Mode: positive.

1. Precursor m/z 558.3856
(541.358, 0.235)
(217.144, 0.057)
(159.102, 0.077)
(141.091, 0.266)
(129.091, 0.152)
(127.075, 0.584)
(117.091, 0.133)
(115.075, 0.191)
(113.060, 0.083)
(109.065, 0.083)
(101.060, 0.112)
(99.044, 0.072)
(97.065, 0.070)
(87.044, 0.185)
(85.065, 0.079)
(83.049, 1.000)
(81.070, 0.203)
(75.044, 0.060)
Ion C26H56NO11+, likely [M+NH4]+ of C26H52O11; structure open. Confidence 0.95. Retention 7.1 min.
Assigned peaks: 75.044 C3H7O2+ | 81.070 C6H9+ | 83.049 C5H7O+ | 85.065 C5H9O+ | 87.044 C4H7O2+ | 97.065 C6H9O+ | 99.044 C5H7O2+ | 101.060 C5H9O2+ | 109.065 C7H9O+ | 113.060 C6H9O2+ | 115.075 C6H11O2+ | 117.091 C6H13O2+ | 127.075 C7H11O2+ | 129.091 C7H13O2+ | 141.091 C8H13O2+ | 159.102 C8H15O3+ | 217.144 C11H21O4+ | 541.358 C26H53O11+

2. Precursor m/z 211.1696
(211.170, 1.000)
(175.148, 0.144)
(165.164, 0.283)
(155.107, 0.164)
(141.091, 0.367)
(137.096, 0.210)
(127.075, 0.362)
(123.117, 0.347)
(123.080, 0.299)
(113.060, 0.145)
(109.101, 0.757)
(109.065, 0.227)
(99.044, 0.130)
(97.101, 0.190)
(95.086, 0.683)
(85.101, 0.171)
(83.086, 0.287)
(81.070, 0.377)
The ion is C13H23O2+. Confidence 1.00. Retention 10.3 min.
Assigned peaks: 81.070 C6H9+ | 83.086 C6H11+ | 85.101 C6H13+ | 95.086 C7H11+ | 97.101 C7H13+ | 99.044 C5H7O2+ | 109.065 C7H9O+ | 109.101 C8H13+ | 113.060 C6H9O2+ | 123.080 C8H11O+ | 123.117 C9H15+ | 127.075 C7H11O2+ | 137.096 C9H13O+ | 141.091 C8H13O2+ | 155.107 C9H15O2+ | 165.164 C12H21+ | 175.148 C13H19+ | 211.170 precursor

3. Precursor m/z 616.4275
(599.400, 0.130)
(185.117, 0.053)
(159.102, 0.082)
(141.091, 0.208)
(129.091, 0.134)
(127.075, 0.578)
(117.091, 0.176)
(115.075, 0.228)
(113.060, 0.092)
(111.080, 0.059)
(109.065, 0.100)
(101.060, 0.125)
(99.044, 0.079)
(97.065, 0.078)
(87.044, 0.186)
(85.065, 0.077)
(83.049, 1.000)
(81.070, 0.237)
Ion C29H62NO12+, likely [M+NH4]+ of C29H58O12; structure open. Confidence 0.95. Retention 7.7 min.
Assigned peaks: 81.070 C6H9+ | 83.049 C5H7O+ | 85.065 C5H9O+ | 87.044 C4H7O2+ | 97.065 C6H9O+ | 99.044 C5H7O2+ | 101.060 C5H9O2+ | 109.065 C7H9O+ | 111.080 C7H11O+ | 113.060 C6H9O2+ | 115.075 C6H11O2+ | 117.091 C6H13O2+ | 127.075 C7H11O2+ | 129.091 C7H13O2+ | 141.091 C8H13O2+ | 159.102 C8H15O3+ | 185.117 C10H17O3+ | 599.400 C29H59O12+

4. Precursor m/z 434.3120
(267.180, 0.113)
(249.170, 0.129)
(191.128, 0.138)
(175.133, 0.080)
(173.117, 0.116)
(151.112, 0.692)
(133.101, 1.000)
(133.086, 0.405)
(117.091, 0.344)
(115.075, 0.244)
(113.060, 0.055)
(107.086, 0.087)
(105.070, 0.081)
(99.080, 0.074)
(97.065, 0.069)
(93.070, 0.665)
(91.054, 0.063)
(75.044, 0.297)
Ion C22H44NO7+, likely [M+NH4]+ of C22H40O7; structure open. Confidence 0.99. Retention 8.7 min.
Assigned peaks: 75.044 C3H7O2+ | 91.054 C7H7+ | 93.070 C7H9+ | 97.065 C6H9O+ | 99.080 C6H11O+ | 105.070 C8H9+ | 107.086 C8H11+ | 113.060 C6H9O2+ | 115.075 C6H11O2+ | 117.091 C6H13O2+ | 133.086 C6H13O3+ | 133.101 C10H13+ | 151.112 C10H15O+ | 173.117 C9H17O3+ | 175.133 C9H19O3+ | 191.128 C9H19O4+ | 249.170 C12H25O5+ | 267.180 C12H27O6+

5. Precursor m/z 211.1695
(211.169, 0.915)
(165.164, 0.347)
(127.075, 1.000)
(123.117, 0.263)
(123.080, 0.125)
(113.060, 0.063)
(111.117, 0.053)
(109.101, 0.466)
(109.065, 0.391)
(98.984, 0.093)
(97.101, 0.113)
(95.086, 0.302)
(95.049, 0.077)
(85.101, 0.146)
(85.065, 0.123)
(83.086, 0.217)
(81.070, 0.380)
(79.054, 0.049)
Ion C13H23O2+, likely [M+H]+ of C13H22O2; structure open. Confidence 0.95. Retention 10.2 min.
Assigned peaks: 79.054 C6H7+ | 81.070 C6H9+ | 83.086 C6H11+ | 85.065 C5H9O+ | 85.101 C6H13+ | 95.049 C6H7O+ | 95.086 C7H11+ | 97.101 C7H13+ | 109.065 C7H9O+ | 109.101 C8H13+ | 111.117 C8H15+ | 113.060 C6H9O2+ | 123.080 C8H11O+ | 123.117 C9H15+ | 127.075 C7H11O2+ | 165.164 C12H21+ | 211.169 precursor
Candidates for C13H22O2 [M+H]+, with the chance of each: 2-heptyl-3,4-dimethyl-2H-furan-5-one, CCCCCCCC1OC(=O)C(C)=C1C 0.17 | 5-methyl-3-(5-methylheptyl)furan-2(5H)-one, CCC(C)CCCCC1=CC(C)OC1=O 0.04 | 3-nonylideneoxolan-2-one, CCCCCCCCC=C1CCOC1=O 0.03 | other 0.76

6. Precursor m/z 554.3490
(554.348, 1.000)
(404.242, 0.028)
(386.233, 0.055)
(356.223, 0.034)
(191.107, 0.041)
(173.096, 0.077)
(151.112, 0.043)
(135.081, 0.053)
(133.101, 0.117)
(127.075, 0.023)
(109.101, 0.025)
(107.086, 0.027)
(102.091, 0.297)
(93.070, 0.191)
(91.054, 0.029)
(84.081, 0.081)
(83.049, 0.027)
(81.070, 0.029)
The ion is C33H48NO6+. Confidence 0.92. Retention 9.4 min.
Assigned peaks: 81.070 C6H9+ | 83.049 C5H7O+ | 84.081 C5H10N+ | 91.054 C7H7+ | 93.070 C7H9+ | 102.091 C5H12NO+ | 107.086 C8H11+ | 109.101 C8H13+ | 127.075 C7H11O2+ | 133.101 C10H13+ | 135.081 C9H11O+ | 151.112 C10H15O+ | 173.096 C12H13O+ | 191.107 C12H15O2+ | 356.223 C22H30NO3+ | 386.233 C23H32NO4+ | 404.242 C23H34NO5+ | 554.348 precursor

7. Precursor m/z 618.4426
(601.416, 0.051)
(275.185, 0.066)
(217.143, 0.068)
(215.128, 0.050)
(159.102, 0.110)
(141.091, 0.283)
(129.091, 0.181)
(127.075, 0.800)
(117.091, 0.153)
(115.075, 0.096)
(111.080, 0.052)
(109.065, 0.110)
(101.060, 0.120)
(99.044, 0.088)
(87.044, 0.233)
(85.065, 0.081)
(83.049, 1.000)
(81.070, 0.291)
Ion C29H64NO12+, likely [M+NH4]+ of C29H60O12; structure open. Confidence 0.95. Retention 7.3 min.
Assigned peaks: 81.070 C6H9+ | 83.049 C5H7O+ | 85.065 C5H9O+ | 87.044 C4H7O2+ | 99.044 C5H7O2+ | 101.060 C5H9O2+ | 109.065 C7H9O+ | 111.080 C7H11O+ | 115.075 C6H11O2+ | 117.091 C6H13O2+ | 127.075 C7H11O2+ | 129.091 C7H13O2+ | 141.091 C8H13O2+ | 159.102 C8H15O3+ | 215.128 C11H19O4+ | 217.143 C11H21O4+ | 275.185 C14H27O5+ | 601.416 C29H61O12+

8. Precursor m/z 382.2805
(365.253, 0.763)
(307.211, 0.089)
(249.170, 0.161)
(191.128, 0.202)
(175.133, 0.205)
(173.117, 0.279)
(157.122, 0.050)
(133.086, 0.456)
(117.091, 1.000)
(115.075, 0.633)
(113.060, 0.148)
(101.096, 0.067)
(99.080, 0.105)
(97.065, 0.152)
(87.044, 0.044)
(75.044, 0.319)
Ion C18H40NO7+, likely [M+NH4]+ of C18H36O7; structure open. Confidence 0.99. Retention 6.8 min.
Assigned peaks: 75.044 C3H7O2+ | 87.044 C4H7O2+ | 97.065 C6H9O+ | 99.080 C6H11O+ | 101.096 C6H13O+ | 113.060 C6H9O2+ | 115.075 C6H11O2+ | 117.091 C6H13O2+ | 133.086 C6H13O3+ | 157.122 C9H17O2+ | 173.117 C9H17O3+ | 175.133 C9H19O3+ | 191.128 C9H19O4+ | 249.170 C12H25O5+ | 307.211 C15H31O6+ | 365.253 C18H37O7+

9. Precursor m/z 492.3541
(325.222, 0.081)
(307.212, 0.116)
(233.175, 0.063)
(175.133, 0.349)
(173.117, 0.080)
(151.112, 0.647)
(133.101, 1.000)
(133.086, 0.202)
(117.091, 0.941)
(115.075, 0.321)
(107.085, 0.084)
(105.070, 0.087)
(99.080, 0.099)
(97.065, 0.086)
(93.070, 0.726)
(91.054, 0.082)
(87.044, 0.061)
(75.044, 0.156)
Ion C25H50NO8+, likely [M+NH4]+ of C25H46O8; structure open. Confidence 0.94. Retention 9.3 min.
Assigned peaks: 75.044 C3H7O2+ | 87.044 C4H7O2+ | 91.054 C7H7+ | 93.070 C7H9+ | 97.065 C6H9O+ | 99.080 C6H11O+ | 105.070 C8H9+ | 107.085 C8H11+ | 115.075 C6H11O2+ | 117.091 C6H13O2+ | 133.086 C6H13O3+ | 133.101 C10H13+ | 151.112 C10H15O+ | 173.117 C9H17O3+ | 175.133 C9H19O3+ | 233.175 C12H25O4+ | 307.212 C15H31O6+ | 325.222 C15H33O7+

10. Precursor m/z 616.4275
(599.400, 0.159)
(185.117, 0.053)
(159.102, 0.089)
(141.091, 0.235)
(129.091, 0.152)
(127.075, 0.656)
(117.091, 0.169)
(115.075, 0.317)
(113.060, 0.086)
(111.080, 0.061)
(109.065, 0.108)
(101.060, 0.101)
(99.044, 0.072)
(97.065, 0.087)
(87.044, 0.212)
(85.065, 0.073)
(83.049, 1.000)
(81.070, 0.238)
Ion C29H62NO12+, likely [M+NH4]+ of C29H58O12; structure open. Confidence 0.95. Retention 7.6 min.
Assigned peaks: 81.070 C6H9+ | 83.049 C5H7O+ | 85.065 C5H9O+ | 87.044 C4H7O2+ | 97.065 C6H9O+ | 99.044 C5H7O2+ | 101.060 C5H9O2+ | 109.065 C7H9O+ | 111.080 C7H11O+ | 113.060 C6H9O2+ | 115.075 C6H11O2+ | 117.091 C6H13O2+ | 127.075 C7H11O2+ | 129.091 C7H13O2+ | 141.091 C8H13O2+ | 159.102 C8H15O3+ | 185.117 C10H17O3+ | 599.400 C29H59O12+

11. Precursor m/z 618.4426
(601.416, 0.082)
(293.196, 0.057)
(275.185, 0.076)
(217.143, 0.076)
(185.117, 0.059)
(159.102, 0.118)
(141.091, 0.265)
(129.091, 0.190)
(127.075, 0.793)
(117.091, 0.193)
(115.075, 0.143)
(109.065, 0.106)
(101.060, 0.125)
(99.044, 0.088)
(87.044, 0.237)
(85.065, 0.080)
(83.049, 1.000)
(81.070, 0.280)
Ion C29H64NO12+, likely [M+NH4]+ of C29H60O12; structure open. Confidence 0.95. Retention 7.4 min.
Assigned peaks: 81.070 C6H9+ | 83.049 C5H7O+ | 85.065 C5H9O+ | 87.044 C4H7O2+ | 99.044 C5H7O2+ | 101.060 C5H9O2+ | 109.065 C7H9O+ | 115.075 C6H11O2+ | 117.091 C6H13O2+ | 127.075 C7H11O2+ | 129.091 C7H13O2+ | 141.091 C8H13O2+ | 159.102 C8H15O3+ | 185.117 C10H17O3+ | 217.143 C11H21O4+ | 275.185 C14H27O5+ | 293.196 C14H29O6+ | 601.416 C29H61O12+

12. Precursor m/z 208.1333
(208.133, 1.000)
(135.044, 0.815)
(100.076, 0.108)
The ion is C12H18NO2+. Confidence 1.00. Retention 7.3 min.
Assigned peaks: 100.076 C5H10NO+ | 135.044 C8H7O2+ | 208.133 precursor

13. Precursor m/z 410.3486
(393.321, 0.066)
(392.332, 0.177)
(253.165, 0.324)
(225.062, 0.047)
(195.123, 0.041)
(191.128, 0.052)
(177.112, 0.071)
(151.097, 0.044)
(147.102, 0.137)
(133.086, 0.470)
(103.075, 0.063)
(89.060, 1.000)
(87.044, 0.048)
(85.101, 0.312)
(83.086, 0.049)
Ion C21H48NO6+, likely [M+NH4]+ of C21H44O6; structure open. Confidence 0.95. Retention 10.5 min.
Assigned peaks: 83.086 C6H11+ | 85.101 C6H13+ | 87.044 C4H7O2+ | 103.075 C5H11O2+ | 147.102 C7H15O3+ | 151.097 C6H15O4+ | 191.128 C9H19O4+ | 195.123 C8H19O5+ | 253.165 C11H25O6+ | 393.321 C21H45O6+
Candidates for C21H44O6 [M+NH4]+, with the chance of each: 2-[2-[2-[2-(2-undecoxyethoxy)ethoxy]ethoxy]ethoxy]ethanol, CCCCCCCCCCCOCCOCCOCCOCCOCCO 0.11 | CCCCCCCCCCOCC(C)OCCOCCOCCOCCO (in silico) 0.06 | CCCCCCCCCCOCCCOCCOCCOCCOCCO (in silico) 0.05 | other 0.78

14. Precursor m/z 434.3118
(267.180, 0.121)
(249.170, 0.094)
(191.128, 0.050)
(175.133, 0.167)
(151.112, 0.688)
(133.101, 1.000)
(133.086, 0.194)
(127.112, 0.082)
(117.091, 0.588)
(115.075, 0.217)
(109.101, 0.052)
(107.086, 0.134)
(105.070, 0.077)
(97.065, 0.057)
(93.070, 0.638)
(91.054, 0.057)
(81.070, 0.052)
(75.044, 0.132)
Ion C22H44NO7+, likely [M+NH4]+ of C22H40O7; structure open. Confidence 0.99. Retention 8.7 min.
Assigned peaks: 75.044 C3H7O2+ | 81.070 C6H9+ | 91.054 C7H7+ | 93.070 C7H9+ | 97.065 C6H9O+ | 105.070 C8H9+ | 107.086 C8H11+ | 109.101 C8H13+ | 115.075 C6H11O2+ | 117.091 C6H13O2+ | 127.112 C8H15O+ | 133.086 C6H13O3+ | 133.101 C10H13+ | 151.112 C10H15O+ | 175.133 C9H19O3+ | 191.128 C9H19O4+ | 249.170 C12H25O5+ | 267.180 C12H27O6+

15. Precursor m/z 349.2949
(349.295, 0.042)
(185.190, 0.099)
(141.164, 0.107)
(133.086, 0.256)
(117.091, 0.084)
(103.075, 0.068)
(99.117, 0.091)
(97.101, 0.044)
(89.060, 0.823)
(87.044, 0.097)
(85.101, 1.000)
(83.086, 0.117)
The ion is C19H41O5+. Confidence 1.00. Retention 10.6 min.
Assigned peaks: 83.086 C6H11+ | 85.101 C6H13+ | 87.044 C4H7O2+ | 97.101 C7H13+ | 99.117 C7H15+ | 103.075 C5H11O2+ | 117.091 C6H13O2+ | 141.164 C10H21+ | 185.190 C12H25O+ | 349.295 precursor

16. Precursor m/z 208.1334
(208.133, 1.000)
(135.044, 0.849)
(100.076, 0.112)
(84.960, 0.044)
The ion is C12H18NO2+. Confidence 1.00. Retention 6.6 min.
Assigned peaks: 100.076 C5H10NO+ | 135.044 C8H7O2+ | 208.133 precursor

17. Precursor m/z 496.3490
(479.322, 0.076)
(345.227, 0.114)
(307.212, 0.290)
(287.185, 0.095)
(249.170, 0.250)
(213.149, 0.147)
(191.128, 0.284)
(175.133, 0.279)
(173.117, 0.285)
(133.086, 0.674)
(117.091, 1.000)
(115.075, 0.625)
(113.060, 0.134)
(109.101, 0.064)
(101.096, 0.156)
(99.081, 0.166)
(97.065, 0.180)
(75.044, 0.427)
Ion C24H50NO9+, likely [M+NH4]+ of C24H46O9; structure open. Confidence 0.98. Retention 8.8 min.
Assigned peaks: 75.044 C3H7O2+ | 97.065 C6H9O+ | 99.081 C6H11O+ | 101.096 C6H13O+ | 109.101 C8H13+ | 113.060 C6H9O2+ | 115.075 C6H11O2+ | 117.091 C6H13O2+ | 133.086 C6H13O3+ | 173.117 C9H17O3+ | 175.133 C9H19O3+ | 191.128 C9H19O4+ | 213.149 C12H21O3+ | 249.170 C12H25O5+ | 307.212 C15H31O6+ | 479.322 C24H47O9+

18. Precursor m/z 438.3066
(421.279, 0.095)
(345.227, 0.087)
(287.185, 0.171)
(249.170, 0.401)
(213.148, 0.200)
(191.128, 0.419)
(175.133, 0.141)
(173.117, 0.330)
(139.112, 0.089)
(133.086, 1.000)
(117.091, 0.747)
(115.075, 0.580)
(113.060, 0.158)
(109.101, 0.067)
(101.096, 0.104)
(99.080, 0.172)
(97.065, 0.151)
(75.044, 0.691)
Ion C21H44NO8+, likely [M+NH4]+ of C21H40O8; structure open. Confidence 0.99. Retention 8.1 min.
Assigned peaks: 75.044 C3H7O2+ | 97.065 C6H9O+ | 99.080 C6H11O+ | 101.096 C6H13O+ | 109.101 C8H13+ | 113.060 C6H9O2+ | 115.075 C6H11O2+ | 117.091 C6H13O2+ | 133.086 C6H13O3+ | 139.112 C9H15O+ | 173.117 C9H17O3+ | 175.133 C9H19O3+ | 191.128 C9H19O4+ | 213.148 C12H21O3+ | 249.170 C12H25O5+ | 345.227 C18H33O6+ | 421.279 C21H41O8+

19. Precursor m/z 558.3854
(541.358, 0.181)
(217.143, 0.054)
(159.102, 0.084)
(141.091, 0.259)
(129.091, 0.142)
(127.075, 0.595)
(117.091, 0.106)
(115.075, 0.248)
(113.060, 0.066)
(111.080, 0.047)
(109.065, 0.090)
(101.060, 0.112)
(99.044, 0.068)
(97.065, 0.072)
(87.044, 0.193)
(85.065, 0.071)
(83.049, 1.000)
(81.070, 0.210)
Ion C26H56NO11+, likely [M+NH4]+ of C26H52O11; structure open. Confidence 0.95. Retention 7.0 min.
Assigned peaks: 81.070 C6H9+ | 83.049 C5H7O+ | 85.065 C5H9O+ | 87.044 C4H7O2+ | 97.065 C6H9O+ | 99.044 C5H7O2+ | 101.060 C5H9O2+ | 109.065 C7H9O+ | 111.080 C7H11O+ | 113.060 C6H9O2+ | 115.075 C6H11O2+ | 117.091 C6H13O2+ | 127.075 C7H11O2+ | 129.091 C7H13O2+ | 141.091 C8H13O2+ | 159.102 C8H15O3+ | 217.143 C11H21O4+ | 541.358 C26H53O11+

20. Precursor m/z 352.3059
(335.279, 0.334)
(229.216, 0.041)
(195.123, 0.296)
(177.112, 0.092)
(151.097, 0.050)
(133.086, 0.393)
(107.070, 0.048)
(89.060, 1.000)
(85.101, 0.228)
Ion C18H42NO5+, likely [M+NH4]+ of C18H38O5; structure open. Confidence 0.99. Retention 10.4 min.
Assigned peaks: 85.101 C6H13+ | 107.070 C4H11O3+ | 151.097 C6H15O4+ | 195.123 C8H19O5+ | 335.279 C18H39O5+
Candidates for C18H38O5 [M+NH4]+, with the chance of each: 2-[2-[2-(2-decoxyethoxy)ethoxy]ethoxy]ethanol, CCCCCCCCCCOCCOCCOCCOCCO 0.37 | 2-[2-[2-[2-(8-methylnonoxy)ethoxy]ethoxy]ethoxy]ethanol, CC(C)CCCCCCCOCCOCCOCCOCCO 0.05 | other 0.58

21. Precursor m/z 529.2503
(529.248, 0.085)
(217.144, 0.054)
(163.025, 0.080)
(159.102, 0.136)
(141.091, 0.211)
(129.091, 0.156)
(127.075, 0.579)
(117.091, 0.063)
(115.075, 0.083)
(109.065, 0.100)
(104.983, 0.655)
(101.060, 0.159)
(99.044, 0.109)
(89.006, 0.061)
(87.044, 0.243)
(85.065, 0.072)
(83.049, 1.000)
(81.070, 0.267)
Precursor ion composition C22H41O14+; no structure assigned. Retention 6.7 min.
Assigned peaks: 81.070 C6H9+ | 83.049 C5H7O+ | 85.065 C5H9O+ | 87.044 C4H7O2+ | 99.044 C5H7O2+ | 101.060 C5H9O2+ | 104.983 C2HO5+ | 109.065 C7H9O+ | 115.075 C6H11O2+ | 117.091 C6H13O2+ | 127.075 C7H11O2+ | 129.091 C7H13O2+ | 141.091 C8H13O2+ | 159.102 C8H15O3+ | 163.025 C5H7O6+ | 217.144 C11H21O4+ | 529.248 precursor

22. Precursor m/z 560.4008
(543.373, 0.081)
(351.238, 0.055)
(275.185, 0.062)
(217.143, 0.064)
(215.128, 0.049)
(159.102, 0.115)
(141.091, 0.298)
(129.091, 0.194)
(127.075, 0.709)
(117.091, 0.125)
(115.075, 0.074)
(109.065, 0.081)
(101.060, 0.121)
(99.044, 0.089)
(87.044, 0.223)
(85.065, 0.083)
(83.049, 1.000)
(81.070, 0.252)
Ion C26H58NO11+, likely [M+NH4]+ of C26H54O11; structure open. Confidence 0.96. Retention 6.8 min.
Assigned peaks: 81.070 C6H9+ | 83.049 C5H7O+ | 85.065 C5H9O+ | 87.044 C4H7O2+ | 99.044 C5H7O2+ | 101.060 C5H9O2+ | 109.065 C7H9O+ | 115.075 C6H11O2+ | 117.091 C6H13O2+ | 127.075 C7H11O2+ | 129.091 C7H13O2+ | 141.091 C8H13O2+ | 159.102 C8H15O3+ | 215.128 C11H19O4+ | 217.143 C11H21O4+ | 275.185 C14H27O5+ | 543.373 C26H55O11+

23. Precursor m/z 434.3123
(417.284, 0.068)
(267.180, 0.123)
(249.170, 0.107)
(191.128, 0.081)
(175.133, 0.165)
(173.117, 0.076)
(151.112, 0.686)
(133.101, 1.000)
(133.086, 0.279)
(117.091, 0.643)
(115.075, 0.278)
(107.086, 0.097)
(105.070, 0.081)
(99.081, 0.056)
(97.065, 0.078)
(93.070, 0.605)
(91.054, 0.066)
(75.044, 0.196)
Ion C22H44NO7+, likely [M+NH4]+ of C22H40O7; structure open. Confidence 0.99. Retention 8.9 min.
Assigned peaks: 75.044 C3H7O2+ | 91.054 C7H7+ | 93.070 C7H9+ | 97.065 C6H9O+ | 99.081 C6H11O+ | 105.070 C8H9+ | 107.086 C8H11+ | 115.075 C6H11O2+ | 117.091 C6H13O2+ | 133.086 C6H13O3+ | 133.101 C10H13+ | 151.112 C10H15O+ | 173.117 C9H17O3+ | 175.133 C9H19O3+ | 191.128 C9H19O4+ | 249.170 C12H25O5+ | 267.180 C12H27O6+ | 417.284 C22H41O7+

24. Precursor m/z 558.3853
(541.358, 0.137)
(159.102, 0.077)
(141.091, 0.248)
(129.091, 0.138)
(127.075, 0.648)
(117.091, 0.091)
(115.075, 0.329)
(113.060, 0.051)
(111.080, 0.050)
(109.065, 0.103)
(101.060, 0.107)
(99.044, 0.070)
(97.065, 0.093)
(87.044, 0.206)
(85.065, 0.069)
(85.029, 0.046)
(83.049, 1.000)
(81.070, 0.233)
Ion C26H56NO11+, likely [M+NH4]+ of C26H52O11; structure open. Confidence 0.95. Retention 6.9 min.
Assigned peaks: 81.070 C6H9+ | 83.049 C5H7O+ | 85.029 C4H5O2+ | 85.065 C5H9O+ | 87.044 C4H7O2+ | 97.065 C6H9O+ | 99.044 C5H7O2+ | 101.060 C5H9O2+ | 109.065 C7H9O+ | 111.080 C7H11O+ | 113.060 C6H9O2+ | 115.075 C6H11O2+ | 117.091 C6H13O2+ | 127.075 C7H11O2+ | 129.091 C7H13O2+ | 141.091 C8H13O2+ | 159.102 C8H15O3+ | 541.358 C26H53O11+

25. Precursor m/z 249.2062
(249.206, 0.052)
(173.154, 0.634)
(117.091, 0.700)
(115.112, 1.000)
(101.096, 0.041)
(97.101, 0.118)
The ion is C13H29O4+. Class: Organooxygen compounds. Confidence 1.00. Retention 8.0 min.
Assigned peaks: 97.101 C7H13+ | 101.096 C6H13O+ | 115.112 C7H15O+ | 117.091 C6H13O2+ | 173.154 C10H21O2+ | 249.206 precursor

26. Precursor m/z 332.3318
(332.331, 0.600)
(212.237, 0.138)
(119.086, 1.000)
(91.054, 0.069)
The ion is C23H42N+. Confidence 1.00. Retention 10.5 min.
Assigned peaks: 91.054 C7H7+ | 119.086 C9H11+ | 212.237 C14H30N+ | 332.331 precursor

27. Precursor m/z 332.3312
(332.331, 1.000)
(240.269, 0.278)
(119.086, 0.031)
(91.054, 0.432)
Benzyl-dimethyl-tetradecylammonium, CCCCCCCCCCCCCC[N+](C)(C)Cc1ccccc1 or a close isomer (C23H42N, [M]+). Confidence 0.98. Retention 10.6 min.
Assigned peaks: 91.054 C7H7+ | 119.086 C9H11+ | 240.269 C16H34N+ | 332.331 precursor
Candidates for C23H42N [M]+, with the chance of each: Benzyl-dimethyl-tetradecylammonium, CCCCCCCCCCCCCC[N+](C)(C)Cc1ccccc1 0.49 | other 0.51

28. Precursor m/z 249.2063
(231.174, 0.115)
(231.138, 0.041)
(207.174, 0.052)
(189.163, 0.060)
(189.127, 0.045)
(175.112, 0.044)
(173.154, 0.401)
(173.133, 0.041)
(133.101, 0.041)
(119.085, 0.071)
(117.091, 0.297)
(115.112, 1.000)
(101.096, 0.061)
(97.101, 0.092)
Ion C13H29O4+, likely [M+H]+ of C13H28O4; structure open. Class: Organooxygen compounds. Confidence 0.93. Retention 8.1 min.
Assigned peaks: 97.101 C7H13+ | 101.096 C6H13O+ | 115.112 C7H15O+ | 117.091 C6H13O2+ | 119.085 C9H11+ | 133.101 C10H13+ | 173.154 C10H21O2+

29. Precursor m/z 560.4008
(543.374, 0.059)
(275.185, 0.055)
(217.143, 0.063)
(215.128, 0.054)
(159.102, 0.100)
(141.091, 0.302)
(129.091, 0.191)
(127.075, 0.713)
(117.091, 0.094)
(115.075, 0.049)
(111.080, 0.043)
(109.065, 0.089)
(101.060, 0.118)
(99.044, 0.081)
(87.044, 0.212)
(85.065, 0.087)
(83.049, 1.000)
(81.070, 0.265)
Ion C26H58NO11+, likely [M+NH4]+ of C26H54O11; structure open. Confidence 0.96. Retention 6.7 min.
Assigned peaks: 81.070 C6H9+ | 83.049 C5H7O+ | 85.065 C5H9O+ | 87.044 C4H7O2+ | 99.044 C5H7O2+ | 101.060 C5H9O2+ | 109.065 C7H9O+ | 111.080 C7H11O+ | 115.075 C6H11O2+ | 117.091 C6H13O2+ | 127.075 C7H11O2+ | 129.091 C7H13O2+ | 141.091 C8H13O2+ | 159.102 C8H15O3+ | 215.128 C11H19O4+ | 217.143 C11H21O4+ | 275.185 C14H27O5+ | 543.374 C26H55O11+

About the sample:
Source given for the study: environmental samples
Acquired on: Q Exactive
Preparation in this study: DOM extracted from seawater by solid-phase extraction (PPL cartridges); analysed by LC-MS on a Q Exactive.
Setting: coral reef
Extract: solid-phase extraction (PPL)
Material: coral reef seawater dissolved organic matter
Method: Q Exactive LC-MS
Title: DOM - Curacao Coral Reef
